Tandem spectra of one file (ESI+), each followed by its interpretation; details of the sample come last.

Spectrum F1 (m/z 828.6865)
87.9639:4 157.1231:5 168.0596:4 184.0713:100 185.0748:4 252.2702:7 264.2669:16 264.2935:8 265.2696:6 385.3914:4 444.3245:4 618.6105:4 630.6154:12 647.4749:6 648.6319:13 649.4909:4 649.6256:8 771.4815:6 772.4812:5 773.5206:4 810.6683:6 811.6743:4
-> Level 3: PC O-40:2 | C48H94NO7P | [M+H]+. Observed at 7.8 min.
Annotated peaks: m/z 810.6683 C48H93NO6P+; m/z 649.6256 C46H81O+; m/z 630.6154 C42H80NO2+; m/z 264.2669 C18H34N+; m/z 157.1231 C9H17O2+

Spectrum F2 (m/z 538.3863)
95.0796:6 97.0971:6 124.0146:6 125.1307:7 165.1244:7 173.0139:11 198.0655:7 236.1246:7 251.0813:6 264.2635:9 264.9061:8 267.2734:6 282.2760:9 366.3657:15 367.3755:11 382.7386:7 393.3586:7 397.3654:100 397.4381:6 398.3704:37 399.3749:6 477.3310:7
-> [M+H]+ of LPE 22:0, C27H56NO7P (rule-based lipid annotation). Observed at 8.9 min.
Annotated peaks: m/z 477.3310 C25H50O6P+; m/z 397.3654 C25H49O3+; m/z 282.2760 C18H36NO+; m/z 251.0813 C13H16O3P+; m/z 125.1307 C9H17+; m/z 124.0146 C2H7NO3P+

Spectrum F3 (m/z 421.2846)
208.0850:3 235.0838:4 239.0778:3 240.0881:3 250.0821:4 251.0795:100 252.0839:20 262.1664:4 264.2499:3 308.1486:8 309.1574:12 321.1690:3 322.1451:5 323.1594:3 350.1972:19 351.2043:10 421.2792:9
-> Likely formula C27H36N2O2 ([M+H]+, ion C27H37N2O2+). Likely class: Anthracenes. Confidence 0.94. Observed at 10.3 min.
Annotated peaks: m/z 421.2792 precursor; m/z 351.2043 C22H27N2O2+; m/z 309.1574 C19H21N2O2+; m/z 251.0795 C15H11N2O2+; m/z 235.0838 C15H11N2O+
Candidates for C27H36N2O2 [M+H]+, with the chance of each: 12% CCCCCCCCNc1ccc(NCCCCC)c2c1C(=O)c1ccccc1C2=O (in silico); 9% 1-(2-ethylhexylamino)-4-(pentylamino)anthracene-9,10-dione, CCCCCNc1ccc(NCC(CC)CCCC)c2c1C(=O)c1ccccc1C2=O; 79% something else

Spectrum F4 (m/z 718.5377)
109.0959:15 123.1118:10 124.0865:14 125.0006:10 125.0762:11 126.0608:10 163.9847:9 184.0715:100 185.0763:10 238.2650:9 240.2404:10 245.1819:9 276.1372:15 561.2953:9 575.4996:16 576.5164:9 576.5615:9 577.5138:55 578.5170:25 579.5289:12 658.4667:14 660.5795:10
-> The ion is C39H77NO8P+. Likely class: Glycerophospholipids. Confidence 0.98. Observed at 10.5 min.
Annotated peaks: m/z 577.5138 C37H69O4+; m/z 575.4996 C37H67O4+; m/z 125.0006 C2H6O4P+

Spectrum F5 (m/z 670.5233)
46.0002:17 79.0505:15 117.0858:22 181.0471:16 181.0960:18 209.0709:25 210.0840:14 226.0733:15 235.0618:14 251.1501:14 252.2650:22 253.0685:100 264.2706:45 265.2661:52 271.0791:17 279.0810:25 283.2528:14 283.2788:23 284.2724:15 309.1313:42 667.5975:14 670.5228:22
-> Fragments are those of a hexosylceramide. Mass fits HexCer 18:1;O2/14:1, C38H71NO8, as [M+H]+. Observed at 11.1 min.
Annotated peaks: m/z 670.5228 precursor; m/z 309.1313 C16H21O6+; m/z 271.0791 C12H15O7+; m/z 253.0685 C12H13O6+

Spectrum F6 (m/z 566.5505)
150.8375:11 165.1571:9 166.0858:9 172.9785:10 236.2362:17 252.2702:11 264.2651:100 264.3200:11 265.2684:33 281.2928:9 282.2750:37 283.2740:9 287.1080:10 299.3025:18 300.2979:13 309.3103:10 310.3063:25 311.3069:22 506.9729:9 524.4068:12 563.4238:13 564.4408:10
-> Lipid: Cer 18:1;O2/18:0 (C36H71NO3, [M+H]+). Observed at 11.3 min.
Annotated peaks: m/z 236.2362 C16H30N+

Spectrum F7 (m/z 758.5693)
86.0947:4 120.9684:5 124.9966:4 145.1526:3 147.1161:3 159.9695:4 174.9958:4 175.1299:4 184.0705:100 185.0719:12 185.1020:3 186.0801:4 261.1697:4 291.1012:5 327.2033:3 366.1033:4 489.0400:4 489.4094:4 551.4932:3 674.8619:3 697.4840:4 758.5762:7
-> Lipid: PC 34:2 (C42H80NO8P, [M+H]+). Observed at 12.3 min.
Annotated peaks: m/z 261.1697 C13H25O5+; m/z 120.9684 C2H2O4P+

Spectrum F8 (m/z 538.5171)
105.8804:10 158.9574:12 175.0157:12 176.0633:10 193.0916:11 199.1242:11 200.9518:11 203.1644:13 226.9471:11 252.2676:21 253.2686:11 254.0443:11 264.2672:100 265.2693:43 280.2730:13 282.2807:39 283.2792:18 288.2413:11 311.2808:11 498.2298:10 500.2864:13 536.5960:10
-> Level 3: Cer 18:1;O2/16:0 | C34H67NO3 | [M+H]+. Observed at 12.6 min.
Annotated peaks: m/z 264.2672 C18H34N+; m/z 252.2676 C17H34N+; m/z 203.1644 C11H23O3+

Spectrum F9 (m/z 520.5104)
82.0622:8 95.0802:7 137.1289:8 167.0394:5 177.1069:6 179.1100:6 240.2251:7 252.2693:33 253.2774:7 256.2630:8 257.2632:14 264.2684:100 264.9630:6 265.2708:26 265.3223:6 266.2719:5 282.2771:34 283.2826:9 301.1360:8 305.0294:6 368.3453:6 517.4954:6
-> Level 3: Cer 18:1;O2/16:0 | C34H67NO3 | [M+H-H2O]+. Observed at 12.7 min.
Annotated peaks: m/z 282.2771 C18H36NO+; m/z 264.2684 C18H34N+; m/z 256.2630 C16H34NO+; m/z 252.2693 C17H34N+

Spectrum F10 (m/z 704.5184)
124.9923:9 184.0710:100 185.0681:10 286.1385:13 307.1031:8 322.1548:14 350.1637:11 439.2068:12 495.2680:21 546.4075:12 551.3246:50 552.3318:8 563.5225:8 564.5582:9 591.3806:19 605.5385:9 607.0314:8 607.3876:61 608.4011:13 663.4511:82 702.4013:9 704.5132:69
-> [M+H]+ of PC 30:1, C38H74NO8P (rule-based lipid annotation). Observed at 13.1 min.
Annotated peaks: m/z 704.5132 precursor; m/z 322.1548 C17H25NO3P+; m/z 286.1385 C10H25NO6P+

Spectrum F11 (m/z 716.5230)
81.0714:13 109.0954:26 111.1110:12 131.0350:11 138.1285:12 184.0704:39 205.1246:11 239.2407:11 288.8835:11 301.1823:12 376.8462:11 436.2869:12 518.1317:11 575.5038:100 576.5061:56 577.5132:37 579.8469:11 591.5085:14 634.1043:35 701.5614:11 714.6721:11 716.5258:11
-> The ion is C39H75NO8P+. Likely class: Glycerophospholipids. Confidence 0.97. Observed at 13.1 min.
Annotated peaks: m/z 716.5258 precursor; m/z 591.5085 C34H72O5P+; m/z 576.5061 C33H71NO4P+; m/z 575.5038 C37H67O4+; m/z 138.1285 C9H16N+

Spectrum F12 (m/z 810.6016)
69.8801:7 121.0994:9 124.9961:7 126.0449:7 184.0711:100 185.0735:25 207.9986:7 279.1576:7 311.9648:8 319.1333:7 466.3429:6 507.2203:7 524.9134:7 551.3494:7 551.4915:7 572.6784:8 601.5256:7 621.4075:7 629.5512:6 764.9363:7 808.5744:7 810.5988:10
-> phosphatidylcholine; PC 38:4; C46H84NO8P; [M+H]+. Observed at 13.4 min.
Annotated peaks: m/z 810.5988 precursor; m/z 629.5512 C41H73O4+; m/z 551.3494 C31H52O6P+; m/z 466.3429 C27H49NO3P+; m/z 319.1333 C21H19O3+; m/z 279.1576 C16H23O4+; m/z 207.9986 C5H7NO6P+; m/z 121.0994 C9H13+

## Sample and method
Organism listed for the study: Homo sapiens
Instrument: maXis
Preparation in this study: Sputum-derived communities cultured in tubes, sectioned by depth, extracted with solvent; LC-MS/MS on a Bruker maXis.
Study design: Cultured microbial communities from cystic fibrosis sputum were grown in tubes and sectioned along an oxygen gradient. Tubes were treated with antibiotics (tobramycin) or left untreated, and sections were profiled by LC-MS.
Sample: material: sputum culture section; treatment: untreated
Study: 3D WinCF Tubes
